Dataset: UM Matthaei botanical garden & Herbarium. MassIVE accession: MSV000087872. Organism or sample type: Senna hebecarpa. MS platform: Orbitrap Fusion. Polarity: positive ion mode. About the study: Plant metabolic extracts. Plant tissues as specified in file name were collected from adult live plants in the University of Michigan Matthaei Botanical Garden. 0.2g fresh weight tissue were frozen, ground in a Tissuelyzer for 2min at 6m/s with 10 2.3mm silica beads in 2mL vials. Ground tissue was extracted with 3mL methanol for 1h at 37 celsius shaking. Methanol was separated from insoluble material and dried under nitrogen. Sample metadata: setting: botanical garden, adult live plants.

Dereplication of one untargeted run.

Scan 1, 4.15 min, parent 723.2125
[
71.0498, 0.16 "C4H7O+"
85.0290, 0.19 "C4H5O2+"
283.0603, 0.08 "C16H11O5+"
313.0707, 0.20 "C17H13O6+"
351.0864, 0.19 "C20H15O6+"
353.0654, 0.55 "C19H13O7+"
379.0795, 0.10
397.0914, 1.00 "C21H17O8+"
415.1029, 0.11 "C21H19O9+"
475.1234, 0.13 "C23H23O11+"
499.1254, 0.07 "C25H23O11+"
515.1185, 0.28 "C25H23O12+"
559.1447, 0.60 "C27H27O13+"
577.1548, 0.51 "C27H29O14+"
]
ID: Ion C33H39O18+, likely [M+H]+ of C33H38O18; structure open. Class: Flavonoids. Estimated probability 0.90.

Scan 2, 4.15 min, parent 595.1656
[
329.0651, 0.31 "C17H13O7+"
353.0654, 0.49 "C19H13O7+"
379.0811, 0.24
395.0752, 0.43
397.0916, 1.00 "C21H17O8+"
415.1015, 0.28 "C21H19O9+"
421.0920, 0.50
433.1133, 0.25 "C21H21O10+"
439.1021, 0.71
457.1137, 0.46 "C23H21O10+"
473.1073, 0.20 "C23H21O11+"
497.1070, 0.37 "C25H21O11+ loss of C2H10O4"
541.1343, 0.58 "C27H25O12+ loss of 3 H2O"
559.1453, 0.30 "C27H27O13+ loss of 2 H2O"
]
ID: Composition C27H31O15+; not identified further. Estimated probability 1.00.

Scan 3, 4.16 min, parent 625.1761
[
301.0708, 0.08 "C16H13O6+"
313.0703, 0.91 "C17H13O6+"
325.0697, 0.05 "C18H13O6+"
343.0811, 1.00 "C18H15O7+"
353.1010, 0.07 "C20H17O6+"
367.0811, 0.88 "C20H15O7+"
379.0812, 0.09
381.0956, 0.06 "C21H17O7+"
391.0806, 0.11
397.0916, 0.64 "C21H17O8+"
409.0917, 0.53
427.1023, 0.67 "C22H19O9+"
445.1128, 0.63 "C22H21O10+"
463.1239, 0.13 "C22H23O11+"
]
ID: Composition C28H33O16+; not identified further. Class: Flavonoids. Estimated probability 1.00.

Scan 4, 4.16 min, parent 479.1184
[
317.0657, 0.09 "C16H13O7+"
329.0652, 1.00 "C17H13O7+"
359.0757, 0.79 "C18H15O8+"
369.0960, 0.10 "C20H17O7+"
383.0758, 0.67 "C20H15O8+ loss of C2H8O4"
395.0765, 0.11 "C21H15O8+ loss of CH8O4"
397.0927, 0.07 "C21H17O8+ loss of CH6O4"
407.0767, 0.15 "C22H15O8+ loss of H8O4"
413.0862, 0.33 "C21H17O9+ loss of CH6O3"
425.0864, 0.40 "C22H17O9+ loss of 3 H2O"
433.1345, 0.06
443.0972, 0.43 "C22H19O10+ loss of 2 H2O"
461.1067, 0.22 "C22H21O11+ loss of H2O"
479.1152, 0.06 "precursor"
]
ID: Composition C22H23O12+; not identified further. Class: Flavonoids. Estimated probability 1.00.

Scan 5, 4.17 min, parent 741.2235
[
71.0498, 0.15 "C4H7O+"
85.0290, 0.20 "C4H5O2+"
271.0608, 0.08 "C15H11O5+"
283.0598, 0.19 "C16H11O5+"
313.0710, 0.22 "C17H13O6+"
351.0866, 0.14 "C20H15O6+"
379.0810, 0.42 "C21H15O7+"
397.0916, 1.00 "C21H17O8+"
415.1017, 0.10 "C21H19O9+"
475.1235, 0.14 "C23H23O11+"
541.1350, 0.27
559.1443, 0.70 "C27H27O13+"
577.1553, 0.55 "C27H29O14+"
595.1655, 0.21 "C27H31O15+"
]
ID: Ion C33H41O19+, likely [M+H]+ of C33H40O19; structure open. Class: Flavonoids. Estimated probability 1.00.

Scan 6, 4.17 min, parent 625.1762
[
301.0701, 0.06 "C16H13O6+"
313.0703, 0.86 "C17H13O6+"
325.0699, 0.06 "C18H13O6+"
343.0810, 1.00 "C18H15O7+"
353.1021, 0.07 "C20H17O6+"
367.0810, 0.81 "C20H15O7+"
379.0814, 0.09
381.0966, 0.05 "C21H17O7+"
391.0809, 0.10
397.0916, 0.61 "C21H17O8+"
409.0917, 0.52
427.1022, 0.63 "C22H19O9+"
445.1127, 0.62 "C22H21O10+"
463.1237, 0.13 "C22H23O11+"
]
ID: Composition C28H33O16+; not identified further. Class: Flavonoids. Estimated probability 1.00.

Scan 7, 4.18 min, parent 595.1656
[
271.0600, 0.52 "C15H11O5+"
287.0552, 0.38 "C15H11O6+"
329.0649, 0.34 "C17H13O7+"
353.0649, 0.44 "C19H13O7+"
379.0811, 0.33
395.0756, 0.37
397.0915, 1.00 "C21H17O8+"
415.1015, 0.27 "C21H19O9+"
421.0917, 0.29
433.1120, 0.32 "C21H21O10+"
439.1020, 0.49
457.1123, 0.30 "C23H21O10+"
541.1341, 0.37 "C27H25O12+ loss of 3 H2O"
559.1440, 0.44 "C27H27O13+ loss of 2 H2O"
]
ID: Composition C27H31O15+; not identified further. Estimated probability 1.00.

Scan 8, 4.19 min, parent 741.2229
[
85.0289, 0.22 "C4H5O2+"
271.0603, 0.17 "C15H11O5+"
283.0591, 0.18 "C16H11O5+"
313.0708, 0.57 "C17H13O6+"
351.0862, 0.15 "C20H15O6+"
353.0653, 0.17 "C19H13O7+"
379.0810, 0.37 "C21H15O7+"
397.0915, 1.00 "C21H17O8+"
415.0992, 0.16
475.1228, 0.40 "C23H23O11+"
541.1330, 0.20
559.1444, 0.70 "C27H27O13+"
577.1552, 0.49 "C27H29O14+"
595.1641, 0.31 "C27H31O15+"
]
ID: Ion C33H41O19+, likely [M+H]+ of C33H40O19; structure open. Class: Flavonoids. Estimated probability 0.99.

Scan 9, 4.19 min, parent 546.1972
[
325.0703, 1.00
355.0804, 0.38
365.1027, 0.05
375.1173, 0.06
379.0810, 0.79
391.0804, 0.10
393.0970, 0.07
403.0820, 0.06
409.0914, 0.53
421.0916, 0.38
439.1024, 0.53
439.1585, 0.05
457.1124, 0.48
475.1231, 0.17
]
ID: No annotation.

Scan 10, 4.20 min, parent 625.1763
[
301.0705, 0.13 "C16H13O6+"
313.0704, 0.90 "C17H13O6+"
317.0643, 0.14 "C16H13O7+"
343.0809, 1.00 "C18H15O7+"
359.0753, 0.08 "C18H15O8+"
367.0811, 0.88 "C20H15O7+"
383.0764, 0.11 "C20H15O8+"
391.0807, 0.13
397.0916, 0.58 "C21H17O8+"
409.0920, 0.54
427.1024, 0.68 "C22H19O9+"
443.0947, 0.07
445.1123, 0.63 "C22H21O10+"
463.1231, 0.32 "C22H23O11+"
]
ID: Composition C28H33O16+; not identified further. Class: Flavonoids. Estimated probability 1.00.

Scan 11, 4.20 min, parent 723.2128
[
71.0498, 0.13 "C4H7O+"
85.0289, 0.15 "C4H5O2+"
283.0598, 0.09 "C16H11O5+"
311.0548, 0.07 "C17H11O6+"
313.0704, 0.16 "C17H13O6+"
351.0857, 0.12 "C20H15O6+"
353.0653, 0.40 "C19H13O7+"
379.0811, 0.14 "C21H15O7+"
397.0916, 1.00 "C21H17O8+"
415.1022, 0.10 "C21H19O9+"
475.1239, 0.13 "C23H23O11+"
515.1187, 0.10 "C25H23O12+"
559.1443, 0.45 "C27H27O13+"
577.1551, 0.41 "C27H29O14+"
]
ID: Ion C33H39O18+, likely [M+H]+ of C33H38O18; structure open. Class: Flavonoids. Estimated probability 0.90.

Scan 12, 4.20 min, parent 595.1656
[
271.0598, 0.54 "C15H11O5+"
287.0548, 0.57 "C15H11O6+"
329.0653, 0.30 "C17H13O7+"
353.0650, 0.30 "C19H13O7+"
395.0748, 0.30
397.0912, 1.00 "C21H17O8+"
409.0921, 0.31
415.0999, 0.33
427.1016, 0.32 "C22H19O9+"
433.1134, 0.33 "C21H21O10+"
439.1023, 0.40
457.1130, 0.34 "C23H21O10+"
541.1344, 0.40 "C27H25O12+ loss of 3 H2O"
559.1434, 0.34 "C27H27O13+ loss of 2 H2O"
]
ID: Composition C27H31O15+; not identified further. Estimated probability 1.00.
